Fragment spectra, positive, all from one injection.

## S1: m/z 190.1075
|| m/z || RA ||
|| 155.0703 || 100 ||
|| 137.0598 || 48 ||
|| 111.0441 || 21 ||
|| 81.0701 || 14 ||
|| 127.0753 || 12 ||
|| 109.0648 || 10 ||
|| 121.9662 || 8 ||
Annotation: Ion formula C8H16NO4+; adduct and structure open. Estimated probability 1.00. It comes off at 0.6 min.
Annotated peaks: 81.0701: C6H9+; 109.0648: C7H9O+ loss of CH7NO3; 111.0441: C6H7O2+ loss of C2H9NO2; 127.0753: C7H11O2+ loss of CH5NO2; 137.0598: C8H9O2+ loss of 2 H2O + NH3; 155.0703: C8H11O3+ loss of H2O + NH3

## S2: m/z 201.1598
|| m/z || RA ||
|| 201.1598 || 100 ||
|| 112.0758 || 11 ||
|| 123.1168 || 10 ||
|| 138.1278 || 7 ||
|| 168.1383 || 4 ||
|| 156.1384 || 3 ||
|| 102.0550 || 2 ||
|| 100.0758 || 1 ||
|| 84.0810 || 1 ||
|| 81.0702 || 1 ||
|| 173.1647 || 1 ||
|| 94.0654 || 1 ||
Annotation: Ion formula C10H21N2O2+; adduct and structure open. Estimated probability 0.99. It comes off at 0.7 min.
Annotated peaks: 81.0702: C6H9+; 84.0810: C5H10N+; 94.0654: C6H8N+; 100.0758: C5H10NO+; 102.0550: C4H8NO2+ loss of C6H13N; 112.0758: C6H10NO+ loss of C4H11NO; 123.1168: C9H15+ loss of CH6N2O2; 138.1278: C9H16N+ loss of CH5NO2; 156.1384: C9H18NO+ loss of CH3NO; 173.1647: C9H21N2O+ loss of CO; 201.1598: C10H21N2O2+ (precursor)

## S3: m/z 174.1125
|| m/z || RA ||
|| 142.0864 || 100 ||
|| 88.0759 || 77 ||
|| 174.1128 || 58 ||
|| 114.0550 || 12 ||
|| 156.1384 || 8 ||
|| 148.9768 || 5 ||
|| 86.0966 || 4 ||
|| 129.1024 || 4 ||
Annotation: Likely formula C8H15NO3 ([M+H]+, ion C8H16NO3+). Estimated probability 0.98. It comes off at 0.8 min.
Structure candidates for C8H15NO3 [M+H]+, most likely first: 3-methoxy-1-morpholin-4-ylpropan-1-one, COCCC(=O)N1CCOCC1 (0.45); other (0.55)
Annotated peaks: 86.0966: C5H12N+ loss of C3H4O3; 88.0759: C4H10NO+ loss of C4H6O2; 114.0550: C5H8NO2+ loss of C3H8O; 142.0864: C7H12NO2+ loss of CH4O; 174.1128: C8H16NO3+ (precursor)

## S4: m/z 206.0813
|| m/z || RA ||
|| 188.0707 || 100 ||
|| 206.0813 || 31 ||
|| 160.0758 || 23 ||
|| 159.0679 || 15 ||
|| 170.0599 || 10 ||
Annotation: Likely formula C11H11NO3 ([M+H]+, ion C11H12NO3+). Estimated probability 0.93. It comes off at 0.9 min.
Annotated peaks: 159.0679: C10H9NO+•; 160.0758: C10H10NO+ loss of CH2O2; 170.0599: C11H8NO+ loss of 2 H2O; 188.0707: C11H10NO2+ loss of H2O; 206.0813: C11H12NO3+ (precursor)

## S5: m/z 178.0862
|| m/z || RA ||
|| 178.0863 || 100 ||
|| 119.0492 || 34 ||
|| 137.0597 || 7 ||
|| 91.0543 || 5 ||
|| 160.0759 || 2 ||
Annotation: Ion formula C10H12NO2+; adduct and structure open. Estimated probability 1.00. It comes off at 1.0 min.
Annotated peaks: 91.0543: C7H7+ loss of C3H5NO2; 119.0492: C8H7O+ loss of C2H5NO; 137.0597: C8H9O2+ loss of C2H3N; 160.0759: C10H10NO+ loss of H2O; 178.0863: C10H12NO2+ (precursor)

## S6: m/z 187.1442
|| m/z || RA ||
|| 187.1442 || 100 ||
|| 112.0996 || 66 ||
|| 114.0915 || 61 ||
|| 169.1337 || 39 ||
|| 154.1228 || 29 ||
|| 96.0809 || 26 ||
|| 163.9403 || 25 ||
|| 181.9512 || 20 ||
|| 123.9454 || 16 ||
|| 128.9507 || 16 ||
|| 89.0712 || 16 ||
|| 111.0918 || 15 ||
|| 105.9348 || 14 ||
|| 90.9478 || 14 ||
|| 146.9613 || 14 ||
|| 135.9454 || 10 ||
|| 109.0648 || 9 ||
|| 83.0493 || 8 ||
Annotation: Likely formula C9H18N2O2 ([M+H]+, ion C9H19N2O2+). Estimated probability 0.90. It comes off at 1.3 min.
Annotated peaks: 83.0493: C5H7O+; 89.0712: C3H9N2O+ loss of C6H10O; 96.0809: C6H10N+ loss of C3H9NO2; 109.0648: C7H9O+ loss of C2H10N2O; 111.0918: C6H11N2+ loss of C3H8O2; 114.0915: C6H12NO+ loss of C3H7NO; 169.1337: C9H17N2O+ loss of H2O; 187.1442: C9H19N2O2+ (precursor)

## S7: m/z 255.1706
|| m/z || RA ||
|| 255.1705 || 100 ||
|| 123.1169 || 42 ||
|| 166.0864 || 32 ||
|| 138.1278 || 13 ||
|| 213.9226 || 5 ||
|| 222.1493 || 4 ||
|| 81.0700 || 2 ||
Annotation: Likely formula C13H22N2O3 ([M+H]+, ion C13H23N2O3+). Class: Piperidines. Estimated probability 0.97. It comes off at 1.5 min.
Structure candidates for C13H22N2O3 [M+H]+, most likely first: CC1(C)CC(N2C(=O)CCC2=O)CC(C)(C)N1O (0.50); CC1(C)CC(NC(=O)C=CC=O)CC(C)(C)N1O (0.04); other (0.46)
Annotated peaks: 81.0700: C6H9+; 123.1169: C9H15+; 138.1278: C9H16N+; 166.0864: C9H12NO2+ loss of C4H11NO; 255.1705: C13H23N2O3+ (precursor)

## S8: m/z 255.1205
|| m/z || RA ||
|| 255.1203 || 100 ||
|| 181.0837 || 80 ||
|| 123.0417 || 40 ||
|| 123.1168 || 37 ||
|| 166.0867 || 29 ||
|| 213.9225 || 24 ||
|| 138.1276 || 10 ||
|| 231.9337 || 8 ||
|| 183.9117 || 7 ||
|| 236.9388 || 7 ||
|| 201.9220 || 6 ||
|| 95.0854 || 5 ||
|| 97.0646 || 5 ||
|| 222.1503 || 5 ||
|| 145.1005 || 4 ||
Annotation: Likely formula C11H20O5 ([M+Na]+, ion C11H20NaO5+). Estimated probability 0.94. It comes off at 1.6 min.
Annotated peaks: 95.0854: C7H11+; 97.0646: C6H9O+; 123.0417: C5H8NaO2+; 123.1168: C9H15+; 181.0837: C8H14NaO3+ loss of C3H6O2; 255.1203: C11H20NaO5+ (precursor)

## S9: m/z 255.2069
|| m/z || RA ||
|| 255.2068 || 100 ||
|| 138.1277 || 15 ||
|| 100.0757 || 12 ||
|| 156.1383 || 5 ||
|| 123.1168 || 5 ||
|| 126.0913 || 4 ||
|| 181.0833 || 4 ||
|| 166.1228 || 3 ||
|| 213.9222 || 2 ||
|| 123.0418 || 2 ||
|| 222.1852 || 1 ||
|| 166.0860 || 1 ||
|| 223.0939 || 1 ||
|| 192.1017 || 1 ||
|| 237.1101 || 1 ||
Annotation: Ion formula C14H27N2O2+; adduct and structure open. Class: Piperidines. Estimated probability 0.98. It comes off at 1.7 min.
Annotated peaks: 100.0757: C5H10NO+; 123.1168: C9H15+; 126.0913: C7H12NO+; 138.1277: C9H16N+; 156.1383: C9H18NO+ loss of C5H9NO; 166.1228: C10H16NO+ loss of C4H11NO; 255.2068: C14H27N2O2+ (precursor)

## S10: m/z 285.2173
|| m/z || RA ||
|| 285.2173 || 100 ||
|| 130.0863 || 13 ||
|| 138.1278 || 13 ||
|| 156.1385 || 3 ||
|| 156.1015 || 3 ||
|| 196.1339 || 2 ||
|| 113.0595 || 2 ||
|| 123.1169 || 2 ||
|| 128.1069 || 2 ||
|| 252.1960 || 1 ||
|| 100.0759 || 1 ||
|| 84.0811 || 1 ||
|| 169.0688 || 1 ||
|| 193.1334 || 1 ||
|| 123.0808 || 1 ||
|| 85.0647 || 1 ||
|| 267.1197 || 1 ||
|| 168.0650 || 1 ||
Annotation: Likely formula C15H28N2O3 ([M+H]+, ion C15H29N2O3+). Estimated probability 0.86. It comes off at 1.8 min.
Annotated peaks: 84.0811: C5H10N+; 85.0647: C5H9O+; 100.0759: C5H10NO+; 113.0595: C6H9O2+; 123.0808: C8H11O+; 123.1169: C9H15+; 128.1069: C7H14NO+; 130.0863: C6H12NO2+; 138.1278: C9H16N+; 156.1015: C8H14NO2+; 156.1385: C9H18NO+; 196.1339: C11H18NO2+ loss of C4H11NO; 285.2173: C15H29N2O3+ (precursor)

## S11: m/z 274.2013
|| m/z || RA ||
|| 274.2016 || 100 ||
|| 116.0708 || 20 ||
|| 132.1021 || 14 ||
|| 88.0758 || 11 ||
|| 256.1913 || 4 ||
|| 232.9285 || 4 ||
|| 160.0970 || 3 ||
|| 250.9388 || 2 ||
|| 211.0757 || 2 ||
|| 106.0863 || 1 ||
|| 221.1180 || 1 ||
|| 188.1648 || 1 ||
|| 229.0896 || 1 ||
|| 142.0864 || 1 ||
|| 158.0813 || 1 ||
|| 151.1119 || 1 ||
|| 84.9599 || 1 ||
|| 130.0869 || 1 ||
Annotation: Tentative composition C14H28NO4+. Estimated probability 0.53. It comes off at 1.8 min.
Annotated peaks: 88.0758: C4H10NO+; 106.0863: C4H12NO2+; 116.0708: C5H10NO2+; 130.0869: C6H12NO2+; 132.1021: C6H14NO2+; 142.0864: C7H12NO2+; 158.0813: C7H12NO3+; 160.0970: C7H14NO3+; 188.1648: C10H22NO2+ loss of C4H6O2; 256.1913: C14H26NO3+ loss of H2O; 274.2016: C14H28NO4+ (precursor)

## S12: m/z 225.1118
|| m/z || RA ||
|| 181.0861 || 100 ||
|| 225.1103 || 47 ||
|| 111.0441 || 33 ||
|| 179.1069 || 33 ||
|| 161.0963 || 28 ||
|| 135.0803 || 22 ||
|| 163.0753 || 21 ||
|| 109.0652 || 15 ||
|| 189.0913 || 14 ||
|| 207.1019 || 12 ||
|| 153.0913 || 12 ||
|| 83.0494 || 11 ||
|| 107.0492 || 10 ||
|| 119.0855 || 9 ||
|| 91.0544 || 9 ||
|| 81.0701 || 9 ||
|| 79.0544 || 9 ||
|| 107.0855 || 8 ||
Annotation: Ion formula C12H17O4+; adduct and structure open. Estimated probability 1.00. It comes off at 1.8 min.
Annotated peaks: 79.0544: C6H7+; 81.0701: C6H9+; 83.0494: C5H7O+; 91.0544: C7H7+; 107.0492: C7H7O+; 107.0855: C8H11+; 109.0652: C7H9O+; 111.0441: C6H7O2+; 119.0855: C9H11+; 135.0803: C9H11O+ loss of C3H6O3; 153.0913: C9H13O2+ loss of C3H4O2; 161.0963: C11H13O+ loss of CH2O2 + H2O; 163.0753: C10H11O2+ loss of C2H6O2; 179.1069: C11H15O2+ loss of CH2O2; 181.0861: C10H13O3+ loss of C2H4O; 189.0913: C12H13O2+ loss of 2 H2O; 207.1019: C12H15O3+ loss of H2O; 225.1103: C12H17O4+ (precursor)

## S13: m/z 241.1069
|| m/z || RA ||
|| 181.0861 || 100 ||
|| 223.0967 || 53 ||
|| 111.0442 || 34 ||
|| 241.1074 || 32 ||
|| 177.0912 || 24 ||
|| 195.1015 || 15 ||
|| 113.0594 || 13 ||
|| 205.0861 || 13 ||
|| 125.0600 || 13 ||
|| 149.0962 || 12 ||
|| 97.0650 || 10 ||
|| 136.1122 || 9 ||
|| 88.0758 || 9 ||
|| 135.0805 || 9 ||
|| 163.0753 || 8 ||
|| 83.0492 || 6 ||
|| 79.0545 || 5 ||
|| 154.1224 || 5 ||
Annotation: Ion formula C12H17O5+; adduct and structure open. Estimated probability 1.00. It comes off at 1.9 min.
Annotated peaks: 79.0545: C6H7+; 83.0492: C5H7O+; 97.0650: C6H9O+; 111.0442: C6H7O2+; 113.0594: C6H9O2+; 125.0600: C7H9O2+; 135.0805: C9H11O+; 149.0962: C10H13O+ loss of C2H4O4; 163.0753: C10H11O2+ loss of C2H6O3; 177.0912: C11H13O2+ loss of CH2O2 + H2O; 181.0861: C10H13O3+ loss of C2H4O2; 195.1015: C11H15O3+ loss of CH2O2; 205.0861: C12H13O3+ loss of 2 H2O; 223.0967: C12H15O4+ loss of H2O; 241.1074: C12H17O5+ (precursor)

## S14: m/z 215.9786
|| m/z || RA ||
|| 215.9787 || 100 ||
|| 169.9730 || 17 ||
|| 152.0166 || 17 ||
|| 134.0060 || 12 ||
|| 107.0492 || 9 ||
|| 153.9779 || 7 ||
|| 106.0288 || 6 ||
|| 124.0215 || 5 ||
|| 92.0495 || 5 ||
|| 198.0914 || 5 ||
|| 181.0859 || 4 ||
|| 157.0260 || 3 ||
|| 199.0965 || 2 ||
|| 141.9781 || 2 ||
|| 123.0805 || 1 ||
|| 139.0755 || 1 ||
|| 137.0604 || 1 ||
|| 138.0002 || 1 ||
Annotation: C7H5NO3S2, [M+H]+: 2-Benzothiazolesulfonic acid or an isomer (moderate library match). O=S(=O)(O)c1nc2ccccc2s1. Belongs to Organoheterocyclic compounds > Benzothiazoles. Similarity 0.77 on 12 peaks. It comes off at 1.9 min.
Annotated peaks: 92.0495: C6H6N+; 106.0288: C6H4NO+; 124.0215: C6H6NS+ loss of CO3S; 134.0060: C7H4NS+ loss of H2O3S; 138.0002: C6H4NOS+ loss of CH2O2S; 141.9781: C5H4NS2+ loss of C2H2O3; 152.0166: C7H6NOS+ loss of O2S; 153.9779: C6H4NS2+ loss of CH2O3; 169.9730: C6H4NOS2+ loss of CH2O2; 215.9787: C7H6NO3S2+ (precursor)

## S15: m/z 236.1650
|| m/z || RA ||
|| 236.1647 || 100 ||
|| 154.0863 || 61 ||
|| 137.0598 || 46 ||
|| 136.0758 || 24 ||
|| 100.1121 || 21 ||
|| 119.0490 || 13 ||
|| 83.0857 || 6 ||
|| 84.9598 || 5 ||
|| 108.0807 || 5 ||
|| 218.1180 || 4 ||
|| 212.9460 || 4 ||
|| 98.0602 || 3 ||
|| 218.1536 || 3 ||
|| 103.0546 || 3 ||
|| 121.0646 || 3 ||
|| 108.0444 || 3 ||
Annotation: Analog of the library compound (O=C(O)C(Cc1ccc(O)cc1)NC1CCCCC1); mass difference -27.9949, -CO. (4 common, 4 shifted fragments) Ion C14H22NO2+, neutral C14H21NO2. The scaffold is a hypothesis. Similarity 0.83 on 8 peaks. It comes off at 1.9 min.
Annotated peaks: 83.0857: C6H11+; 100.1121: C6H14N+; 108.0807: C7H10N+; 119.0490: C8H7O+; 136.0758: C8H10NO+; 137.0598: C8H9O2+ loss of C6H13N; 154.0863: C8H12NO2+ loss of C6H10; 218.1536: C14H20NO+ loss of H2O; 236.1647: C14H22NO2+ (precursor)

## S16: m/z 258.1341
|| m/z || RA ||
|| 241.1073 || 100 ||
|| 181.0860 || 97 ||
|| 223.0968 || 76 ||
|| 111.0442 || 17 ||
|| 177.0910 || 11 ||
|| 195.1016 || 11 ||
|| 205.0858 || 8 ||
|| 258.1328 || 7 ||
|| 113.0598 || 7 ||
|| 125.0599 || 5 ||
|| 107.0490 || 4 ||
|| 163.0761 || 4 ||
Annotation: Ion formula C12H20NO5+; adduct and structure open. Estimated probability 1.00. It comes off at 1.9 min.
Annotated peaks: 107.0490: C7H7O+; 111.0442: C6H7O2+; 113.0598: C6H9O2+; 125.0599: C7H9O2+; 163.0761: C10H11O2+ loss of C2H9NO3; 177.0910: C11H13O2+ loss of CH7NO3; 181.0860: C10H13O3+ loss of C2H7NO2; 195.1016: C11H15O3+ loss of CH5NO2; 205.0858: C12H13O3+ loss of 2 H2O + NH3; 223.0968: C12H15O4+ loss of H2O + NH3; 241.1073: C12H17O5+ loss of NH3; 258.1328: C12H20NO5+ (precursor)

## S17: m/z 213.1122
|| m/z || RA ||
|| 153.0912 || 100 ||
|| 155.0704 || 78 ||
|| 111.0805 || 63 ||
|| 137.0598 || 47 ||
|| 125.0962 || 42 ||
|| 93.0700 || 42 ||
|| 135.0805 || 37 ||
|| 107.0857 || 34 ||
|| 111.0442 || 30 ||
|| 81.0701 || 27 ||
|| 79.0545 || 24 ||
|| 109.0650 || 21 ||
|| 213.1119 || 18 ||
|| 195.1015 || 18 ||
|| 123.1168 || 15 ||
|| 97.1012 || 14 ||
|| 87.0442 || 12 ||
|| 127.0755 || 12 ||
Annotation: Ion formula C11H17O4+; adduct and structure open. Estimated probability 1.00. It comes off at 1.9 min.
Annotated peaks: 79.0545: C6H7+; 81.0701: C6H9+; 87.0442: C4H7O2+; 93.0700: C7H9+; 97.1012: C7H13+; 107.0857: C8H11+; 109.0650: C7H9O+; 111.0442: C6H7O2+; 111.0805: C7H11O+; 123.1168: C9H15+ loss of C2H2O4; 125.0962: C8H13O+ loss of C3H4O3; 127.0755: C7H11O2+ loss of C4H6O2; 135.0805: C9H11O+ loss of C2H6O3; 137.0598: C8H9O2+ loss of C3H8O2; 153.0912: C9H13O2+ loss of C2H4O2; 155.0704: C8H11O3+ loss of C3H6O; 195.1015: C11H15O3+ loss of H2O; 213.1119: C11H17O4+ (precursor)

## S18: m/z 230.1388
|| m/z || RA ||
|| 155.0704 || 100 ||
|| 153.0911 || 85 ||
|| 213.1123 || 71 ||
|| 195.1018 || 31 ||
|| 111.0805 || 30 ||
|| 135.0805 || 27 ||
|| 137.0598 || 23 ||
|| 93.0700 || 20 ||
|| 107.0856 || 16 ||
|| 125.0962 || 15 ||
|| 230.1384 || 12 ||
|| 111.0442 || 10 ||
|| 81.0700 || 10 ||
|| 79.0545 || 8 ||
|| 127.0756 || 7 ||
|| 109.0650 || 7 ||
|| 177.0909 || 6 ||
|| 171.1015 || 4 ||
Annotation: Likely formula C11H16O4 ([M+NH4]+, ion C11H20NO4+). Estimated probability 0.99. It comes off at 2.0 min.
Annotated peaks: 79.0545: C6H7+; 81.0700: C6H9+; 93.0700: C7H9+; 107.0856: C8H11+; 109.0650: C7H9O+; 111.0442: C6H7O2+; 111.0805: C7H11O+; 125.0962: C8H13O+; 127.0756: C7H11O2+; 135.0805: C9H11O+ loss of C2H9NO3; 137.0598: C8H9O2+ loss of C3H11NO2; 153.0911: C9H13O2+ loss of C2H7NO2; 155.0704: C8H11O3+ loss of C3H9NO; 171.1015: C9H15O3+ loss of C2H5NO; 177.0909: C11H13O2+ loss of 2 H2O + NH3; 195.1018: C11H15O3+ loss of H2O + NH3; 213.1123: C11H17O4+ loss of NH3; 230.1384: C11H20NO4+ (precursor)

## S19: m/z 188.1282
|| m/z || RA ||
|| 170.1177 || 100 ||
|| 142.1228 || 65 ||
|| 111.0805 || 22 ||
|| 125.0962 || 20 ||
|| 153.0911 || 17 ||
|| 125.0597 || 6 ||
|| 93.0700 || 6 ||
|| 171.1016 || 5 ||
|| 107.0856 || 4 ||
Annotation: Likely formula C9H17NO3 ([M+H]+, ion C9H18NO3+). Estimated probability 0.93. It comes off at 2.0 min.
Structure candidates for C9H17NO3 [M+H]+, most likely first: 9-amino-9-oxononanoic acid, NC(=O)CCCCCCCC(=O)O (0.52); 8-amino-7-oxononanoic acid, CC(N)C(=O)CCCCCC(=O)O (0.07); 8-amino-2-methyl-8-oxooctanoic acid, CC(CCCCCC(N)=O)C(=O)O (0.05); other (0.36)
Annotated peaks: 93.0700: C7H9+ loss of C2H9NO3; 107.0856: C8H11+ loss of CH7NO3; 111.0805: C7H11O+ loss of C2H7NO2; 125.0597: C7H9O2+ loss of C2H9NO; 125.0962: C8H13O+ loss of CH5NO2; 142.1228: C8H16NO+ loss of CH2O2; 153.0911: C9H13O2+ loss of H2O + NH3; 170.1177: C9H16NO2+ loss of H2O; 171.1016: C9H15O3+ loss of NH3

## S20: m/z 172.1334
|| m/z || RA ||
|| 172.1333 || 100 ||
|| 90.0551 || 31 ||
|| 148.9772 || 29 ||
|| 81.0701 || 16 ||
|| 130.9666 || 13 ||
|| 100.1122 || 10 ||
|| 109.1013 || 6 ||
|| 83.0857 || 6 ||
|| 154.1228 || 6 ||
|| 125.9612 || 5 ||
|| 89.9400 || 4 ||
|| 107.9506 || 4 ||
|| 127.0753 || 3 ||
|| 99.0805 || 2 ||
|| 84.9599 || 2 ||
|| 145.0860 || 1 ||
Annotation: Ion formula C9H18NO2+; adduct and structure open. Estimated probability 0.97. It comes off at 2.0 min.
Annotated peaks: 81.0701: C6H9+ loss of C3H9NO2; 83.0857: C6H11+ loss of C3H7NO2; 90.0551: C3H8NO2+ loss of C6H10; 99.0805: C6H11O+ loss of C3H7NO; 100.1122: C6H14N+ loss of C3H4O2; 109.1013: C8H13+ loss of CH5NO2; 127.0753: C7H11O2+ loss of C2H7N; 154.1228: C9H16NO+ loss of H2O; 172.1333: C9H18NO2+ (precursor)

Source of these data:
Sample origin: Marinobacter
MS platform: Q Exactive
Preparation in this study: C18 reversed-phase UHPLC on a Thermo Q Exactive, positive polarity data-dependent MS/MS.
Title: Bacterial inhibitory zone exp 20190118
MassIVE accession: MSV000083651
